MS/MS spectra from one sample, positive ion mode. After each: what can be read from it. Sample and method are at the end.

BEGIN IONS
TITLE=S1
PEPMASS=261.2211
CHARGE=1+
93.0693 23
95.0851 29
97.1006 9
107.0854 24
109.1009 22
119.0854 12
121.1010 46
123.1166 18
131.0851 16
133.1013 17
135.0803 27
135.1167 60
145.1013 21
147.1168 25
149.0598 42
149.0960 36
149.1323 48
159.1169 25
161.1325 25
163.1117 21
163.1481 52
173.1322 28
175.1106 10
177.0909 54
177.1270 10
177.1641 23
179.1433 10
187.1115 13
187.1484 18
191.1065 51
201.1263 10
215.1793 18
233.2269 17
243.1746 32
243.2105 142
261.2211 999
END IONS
Ion formula C18H29O+; adduct and structure open. RT = 14.2 min.
Peak formulas, by exact mass: 261.2211 = C18H29O+ (precursor) | 243.2105 = C18H27+ (loss of H2O) | 233.2269 = C17H29+ (loss of CO) | 215.1793 = C16H23+ (loss of C2H6O) | 187.1484 = C14H19+ (loss of C4H10O) | 179.1433 = C12H19O+ (loss of C6H10) | 177.1641 = C13H21+ (loss of C5H8O) | 177.1270 = C12H17O+ (loss of C6H12) | 175.1106 = C12H15O+ (loss of C6H14) | 173.1322 = C13H17+ (loss of C5H12O) | 163.1481 = C12H19+ (loss of C6H10O) | 163.1117 = C11H15O+ (loss of C7H14) | 161.1325 = C12H17+ | 159.1169 = C12H15+ | 149.1323 = C11H17+ | 149.0960 = C10H13O+ | 147.1168 = C11H15+ | 145.1013 = C11H13+ | 135.1167 = C10H15+ | 135.0803 = C9H11O+ | 133.1013 = C10H13+ | 131.0851 = C10H11+ | 123.1166 = C9H15+ | 121.1010 = C9H13+ | 119.0854 = C9H11+ | 109.1009 = C8H13+ | 107.0854 = C8H11+ | 97.1006 = C7H13+ | 95.0851 = C7H11+ | 93.0693 = C7H9+

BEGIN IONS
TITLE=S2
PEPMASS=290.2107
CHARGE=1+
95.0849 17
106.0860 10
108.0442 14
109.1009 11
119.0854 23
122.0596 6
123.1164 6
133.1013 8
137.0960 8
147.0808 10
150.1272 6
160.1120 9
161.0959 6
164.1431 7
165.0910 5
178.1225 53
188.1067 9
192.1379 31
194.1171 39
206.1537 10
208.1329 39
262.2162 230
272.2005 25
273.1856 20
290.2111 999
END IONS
Ion formula C18H28NO2+; adduct and structure open. RT = 15.0 min.
Peak formulas, by exact mass: 290.2111 = C18H28NO2+ (precursor) | 273.1856 = C18H25O2+ (loss of NH3) | 272.2005 = C18H26NO+ (loss of H2O) | 262.2162 = C17H28NO+ (loss of CO) | 208.1329 = C12H18NO2+ (loss of C6H10) | 206.1537 = C13H20NO+ (loss of C5H8O) | 194.1171 = C11H16NO2+ (loss of C7H12) | 192.1379 = C12H18NO+ (loss of C6H10O) | 178.1225 = C11H16NO+ | 160.1120 = C11H14N+ | 147.0808 = C10H11O+ | 119.0854 = C9H11+ | 109.1009 = C8H13+ | 108.0442 = C6H6NO+ | 106.0860 = C4H12NO2+ | 95.0849 = C7H11+

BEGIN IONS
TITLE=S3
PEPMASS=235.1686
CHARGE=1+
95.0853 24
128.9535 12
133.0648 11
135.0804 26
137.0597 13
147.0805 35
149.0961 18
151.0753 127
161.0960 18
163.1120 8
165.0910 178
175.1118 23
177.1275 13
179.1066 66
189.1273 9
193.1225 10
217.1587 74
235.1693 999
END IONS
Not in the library, but it fragments like Cashmeran (CC1C(C)(C)C2=C(C(=O)CCC2)C1(C)C) offset by +27.9949 = +CO. 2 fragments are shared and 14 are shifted. That gives C15H22O2 ([M+H]+). Treat the relationship as a lead only. RT = 15.0 min.
Peak formulas, by exact mass: 235.1693 = C15H23O2+ (precursor) | 217.1587 = C15H21O+ (loss of H2O) | 193.1225 = C12H17O2+ (loss of C3H6) | 189.1273 = C13H17O+ (loss of C2H6O) | 179.1066 = C11H15O2+ (loss of C4H8) | 177.1275 = C12H17O+ (loss of C3H6O) | 175.1118 = C12H15O+ (loss of C3H8O) | 165.0910 = C10H13O2+ (loss of C5H10) | 163.1120 = C11H15O+ (loss of C4H8O) | 161.0960 = C11H13O+ (loss of C4H10O) | 151.0753 = C9H11O2+ (loss of C6H12) | 149.0961 = C10H13O+ (loss of C5H10O) | 147.0805 = C10H11O+ (loss of C5H12O) | 137.0597 = C8H9O2+ (loss of C7H14) | 135.0804 = C9H11O+ | 133.0648 = C9H9O+ | 95.0853 = C7H11+

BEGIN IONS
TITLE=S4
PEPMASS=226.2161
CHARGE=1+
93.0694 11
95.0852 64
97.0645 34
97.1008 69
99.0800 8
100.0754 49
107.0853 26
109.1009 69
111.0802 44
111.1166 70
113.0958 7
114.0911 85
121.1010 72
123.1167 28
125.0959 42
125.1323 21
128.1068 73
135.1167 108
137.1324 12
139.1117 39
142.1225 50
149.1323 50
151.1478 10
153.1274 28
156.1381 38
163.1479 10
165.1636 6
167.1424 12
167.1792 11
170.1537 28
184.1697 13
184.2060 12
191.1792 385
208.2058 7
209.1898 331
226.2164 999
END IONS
Ion formula C14H28NO+; adduct and structure open. Class: Fatty Acyls. RT = 15.3 min.
Peak formulas, by exact mass: 226.2164 = C14H28NO+ (precursor) | 209.1898 = C14H25O+ (loss of NH3) | 191.1792 = C14H23+ (loss of H2O + NH3) | 170.1537 = C10H20NO+ (loss of C4H8) | 156.1381 = C9H18NO+ (loss of C5H10) | 153.1274 = C10H17O+ (loss of C4H11N) | 149.1323 = C11H17+ (loss of C3H11NO) | 142.1225 = C8H16NO+ (loss of C6H12) | 139.1117 = C9H15O+ (loss of C5H13N) | 128.1068 = C7H14NO+ (loss of C7H14) | 125.1323 = C9H17+ | 125.0959 = C8H13O+ | 123.1167 = C9H15+ | 121.1010 = C9H13+ | 114.0911 = C6H12NO+ | 111.1166 = C8H15+ | 111.0802 = C7H11O+ | 109.1009 = C8H13+ | 107.0853 = C8H11+ | 100.0754 = C5H10NO+ | 97.1008 = C7H13+ | 97.0645 = C6H9O+ | 95.0852 = C7H11+

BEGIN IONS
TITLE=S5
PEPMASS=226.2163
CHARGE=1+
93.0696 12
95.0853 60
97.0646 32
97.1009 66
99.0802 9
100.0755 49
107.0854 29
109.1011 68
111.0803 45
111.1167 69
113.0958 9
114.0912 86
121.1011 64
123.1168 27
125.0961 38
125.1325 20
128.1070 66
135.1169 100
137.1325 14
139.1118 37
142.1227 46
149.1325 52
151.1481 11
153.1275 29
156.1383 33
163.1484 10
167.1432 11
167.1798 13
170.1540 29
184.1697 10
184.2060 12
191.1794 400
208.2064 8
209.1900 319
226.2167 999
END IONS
Ion formula C14H28NO+; adduct and structure open. Class: Fatty Acyls. RT = 14.2 min.
Peak formulas, by exact mass: 226.2167 = C14H28NO+ (precursor) | 209.1900 = C14H25O+ (loss of NH3) | 191.1794 = C14H23+ (loss of H2O + NH3) | 170.1540 = C10H20NO+ (loss of C4H8) | 156.1383 = C9H18NO+ (loss of C5H10) | 153.1275 = C10H17O+ (loss of C4H11N) | 149.1325 = C11H17+ (loss of C3H11NO) | 142.1227 = C8H16NO+ (loss of C6H12) | 139.1118 = C9H15O+ (loss of C5H13N) | 128.1070 = C7H14NO+ (loss of C7H14) | 125.1325 = C9H17+ | 125.0961 = C8H13O+ | 123.1168 = C9H15+ | 121.1011 = C9H13+ | 114.0912 = C6H12NO+ | 111.1167 = C8H15+ | 111.0803 = C7H11O+ | 109.1011 = C8H13+ | 107.0854 = C8H11+ | 100.0755 = C5H10NO+ | 97.1009 = C7H13+ | 97.0646 = C6H9O+ | 95.0853 = C7H11+

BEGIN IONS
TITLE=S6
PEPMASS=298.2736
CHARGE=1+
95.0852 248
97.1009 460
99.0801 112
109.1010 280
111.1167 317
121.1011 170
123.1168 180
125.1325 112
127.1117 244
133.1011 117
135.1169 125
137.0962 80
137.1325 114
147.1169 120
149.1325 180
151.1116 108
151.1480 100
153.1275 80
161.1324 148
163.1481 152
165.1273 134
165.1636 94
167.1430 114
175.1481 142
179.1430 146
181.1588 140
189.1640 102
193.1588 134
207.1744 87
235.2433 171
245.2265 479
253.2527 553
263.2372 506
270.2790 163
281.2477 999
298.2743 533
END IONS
Ion formula C18H36NO2+; adduct and structure open. RT = 14.4 min.
Peak formulas, by exact mass: 298.2743 = C18H36NO2+ (precursor) | 281.2477 = C18H33O2+ (loss of NH3) | 270.2790 = C17H36NO+ (loss of CO) | 263.2372 = C18H31O+ (loss of H2O + NH3) | 253.2527 = C17H33O+ (loss of CH3NO) | 245.2265 = C18H29+ (loss of 2 H2O + NH3) | 181.1588 = C12H21O+ | 167.1430 = C11H19O+ | 165.1636 = C12H21+ | 163.1481 = C12H19+ | 161.1324 = C12H17+ | 153.1275 = C10H17O+ | 151.1480 = C11H19+ | 151.1116 = C10H15O+ | 149.1325 = C11H17+ | 147.1169 = C11H15+ | 137.1325 = C10H17+ | 137.0962 = C9H13O+ | 135.1169 = C10H15+ | 133.1011 = C10H13+ | 127.1117 = C8H15O+ | 125.1325 = C9H17+ | 123.1168 = C9H15+ | 121.1011 = C9H13+ | 111.1167 = C8H15+ | 109.1010 = C8H13+ | 99.0801 = C6H11O+ | 97.1009 = C7H13+ | 95.0852 = C7H11+

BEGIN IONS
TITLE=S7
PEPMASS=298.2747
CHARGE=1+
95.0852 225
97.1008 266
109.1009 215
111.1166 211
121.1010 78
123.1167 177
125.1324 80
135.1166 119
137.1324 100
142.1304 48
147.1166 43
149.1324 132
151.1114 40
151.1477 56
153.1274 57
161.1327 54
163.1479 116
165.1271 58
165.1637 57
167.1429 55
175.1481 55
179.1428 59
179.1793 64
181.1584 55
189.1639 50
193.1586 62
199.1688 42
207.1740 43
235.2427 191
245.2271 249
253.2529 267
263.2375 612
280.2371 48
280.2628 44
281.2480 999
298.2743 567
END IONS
Ion formula C18H36NO2+; adduct and structure open. RT = 13.4 min.
Peak formulas, by exact mass: 298.2743 = C18H36NO2+ (precursor) | 281.2480 = C18H33O2+ (loss of NH3) | 280.2628 = C18H34NO+ (loss of H2O) | 263.2375 = C18H31O+ (loss of H2O + NH3) | 253.2529 = C17H33O+ (loss of CH3NO) | 245.2271 = C18H29+ (loss of 2 H2O + NH3) | 235.2427 = C17H31+ (loss of CH5NO2) | 199.1688 = C12H23O2+ (loss of C6H13N) | 181.1584 = C12H21O+ | 179.1793 = C13H23+ | 167.1429 = C11H19O+ | 165.1637 = C12H21+ | 163.1479 = C12H19+ | 161.1327 = C12H17+ | 153.1274 = C10H17O+ | 151.1477 = C11H19+ | 149.1324 = C11H17+ | 147.1166 = C11H15+ | 137.1324 = C10H17+ | 135.1166 = C10H15+ | 125.1324 = C9H17+ | 123.1167 = C9H15+ | 121.1010 = C9H13+ | 111.1166 = C8H15+ | 109.1009 = C8H13+ | 97.1008 = C7H13+ | 95.0852 = C7H11+

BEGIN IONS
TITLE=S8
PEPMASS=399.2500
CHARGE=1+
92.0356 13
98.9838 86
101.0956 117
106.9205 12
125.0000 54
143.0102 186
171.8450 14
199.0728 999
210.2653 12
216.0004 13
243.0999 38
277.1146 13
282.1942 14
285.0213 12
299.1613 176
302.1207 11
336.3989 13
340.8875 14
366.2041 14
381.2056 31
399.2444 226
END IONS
Tentative: Tri(butoxyethyl)phosphate (C18H39O7P, [M+H]+), CCCCOCCOP(=O)(OCCOCCCC)OCCOCCCC, or a close isomer. RT = 12.7 min.
Peak formulas, by exact mass: 299.1613 = C12H28O6P+ | 243.0999 = C8H20O6P+ | 199.0728 = C6H16O5P+ | 143.0102 = C2H8O5P+ | 125.0000 = C2H6O4P+

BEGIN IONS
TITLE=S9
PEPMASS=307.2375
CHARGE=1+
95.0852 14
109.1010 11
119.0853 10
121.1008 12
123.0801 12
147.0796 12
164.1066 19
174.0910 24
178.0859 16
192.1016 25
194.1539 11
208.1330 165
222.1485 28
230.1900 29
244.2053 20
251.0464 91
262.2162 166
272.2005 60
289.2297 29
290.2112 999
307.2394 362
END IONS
Ion formula C18H31N2O2+; adduct and structure open. RT = 15.5 min.
Peak formulas, by exact mass: 307.2394 = C18H31N2O2+ (precursor) | 290.2112 = C18H28NO2+ (loss of NH3) | 272.2005 = C18H26NO+ (loss of H2O + NH3) | 262.2162 = C17H28NO+ (loss of CH3NO) | 208.1330 = C12H18NO2+ (loss of C6H13N)

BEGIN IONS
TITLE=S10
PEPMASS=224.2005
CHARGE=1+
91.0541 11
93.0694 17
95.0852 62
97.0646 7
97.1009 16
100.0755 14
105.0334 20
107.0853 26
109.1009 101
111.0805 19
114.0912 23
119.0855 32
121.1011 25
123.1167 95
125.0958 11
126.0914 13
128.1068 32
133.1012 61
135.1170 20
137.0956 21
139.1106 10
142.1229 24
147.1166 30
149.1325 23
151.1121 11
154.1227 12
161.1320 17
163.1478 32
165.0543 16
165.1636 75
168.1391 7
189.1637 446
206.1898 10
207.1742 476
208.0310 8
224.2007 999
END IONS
Ion formula C14H26NO+; adduct and structure open. RT = 13.2 min.
Peak formulas, by exact mass: 224.2007 = C14H26NO+ (precursor) | 207.1742 = C14H23O+ (loss of NH3) | 189.1637 = C14H21+ (loss of H2O + NH3) | 165.1636 = C12H21+ (loss of C2H5NO) | 163.1478 = C12H19+ (loss of C2H7NO) | 149.1325 = C11H17+ (loss of C3H9NO) | 147.1166 = C11H15+ (loss of C3H11NO) | 142.1229 = C8H16NO+ (loss of C6H10) | 137.0956 = C9H13O+ (loss of C5H13N) | 135.1170 = C10H15+ (loss of C4H11NO) | 128.1068 = C7H14NO+ (loss of C7H12) | 123.1167 = C9H15+ | 121.1011 = C9H13+ | 119.0855 = C9H11+ | 114.0912 = C6H12NO+ | 109.1009 = C8H13+ | 107.0853 = C8H11+ | 95.0852 = C7H11+

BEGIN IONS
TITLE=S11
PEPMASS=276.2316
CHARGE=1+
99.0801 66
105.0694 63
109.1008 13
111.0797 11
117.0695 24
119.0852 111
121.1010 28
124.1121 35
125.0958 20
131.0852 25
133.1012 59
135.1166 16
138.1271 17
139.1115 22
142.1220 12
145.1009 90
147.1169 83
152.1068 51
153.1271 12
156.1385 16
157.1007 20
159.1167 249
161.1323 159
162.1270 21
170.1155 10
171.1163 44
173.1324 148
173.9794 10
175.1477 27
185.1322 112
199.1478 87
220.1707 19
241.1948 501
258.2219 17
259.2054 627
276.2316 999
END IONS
Ion formula C18H30NO+; adduct and structure open. RT = 15.2 min.
Peak formulas, by exact mass: 276.2316 = C18H30NO+ (precursor) | 259.2054 = C18H27O+ (loss of NH3) | 241.1948 = C18H25+ (loss of H2O + NH3) | 199.1478 = C15H19+ (loss of C3H11NO) | 175.1477 = C13H19+ | 173.1324 = C13H17+ | 161.1323 = C12H17+ | 159.1167 = C12H15+ | 152.1068 = C9H14NO+ | 147.1169 = C11H15+ | 145.1009 = C11H13+ | 133.1012 = C10H13+ | 131.0852 = C10H11+ | 124.1121 = C8H14N+ | 121.1010 = C9H13+ | 119.0852 = C9H11+ | 105.0694 = C8H9+ | 99.0801 = C6H11O+

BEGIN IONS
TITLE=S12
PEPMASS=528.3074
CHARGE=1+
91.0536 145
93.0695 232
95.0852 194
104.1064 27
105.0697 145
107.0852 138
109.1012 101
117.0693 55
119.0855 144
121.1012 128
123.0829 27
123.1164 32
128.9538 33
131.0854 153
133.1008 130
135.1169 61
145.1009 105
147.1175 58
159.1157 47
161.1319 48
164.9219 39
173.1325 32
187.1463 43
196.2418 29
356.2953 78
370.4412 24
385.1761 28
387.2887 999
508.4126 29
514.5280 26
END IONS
lysophosphatidylethanolamine; LPE 22:5; C27H46NO7P; [M+H]+. The chain is known only by its carbons and double bonds. RT = 17.0 min.
Peak formulas, by exact mass: 387.2887 = C25H39O3+ | 356.2953 = C24H38NO+ | 161.1319 = C12H17+ | 159.1157 = C12H15+ | 147.1175 = C11H15+ | 145.1009 = C11H13+ | 135.1169 = C10H15+ | 133.1008 = C10H13+ | 131.0854 = C10H11+ | 121.1012 = C9H13+ | 119.0855 = C9H11+ | 117.0693 = C9H9+ | 109.1012 = C8H13+ | 107.0852 = C8H11+ | 105.0697 = C8H9+ | 95.0852 = C7H11+ | 93.0695 = C7H9+ | 91.0536 = C7H7+

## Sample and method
Sample origin: Homo sapiens
MS platform: LTQ Orbitrap Velos
Sample: material: Calu-3 2B4 cells; method: lipidomics, positive mode; treatment: mock infection; time: 18 hours
Title: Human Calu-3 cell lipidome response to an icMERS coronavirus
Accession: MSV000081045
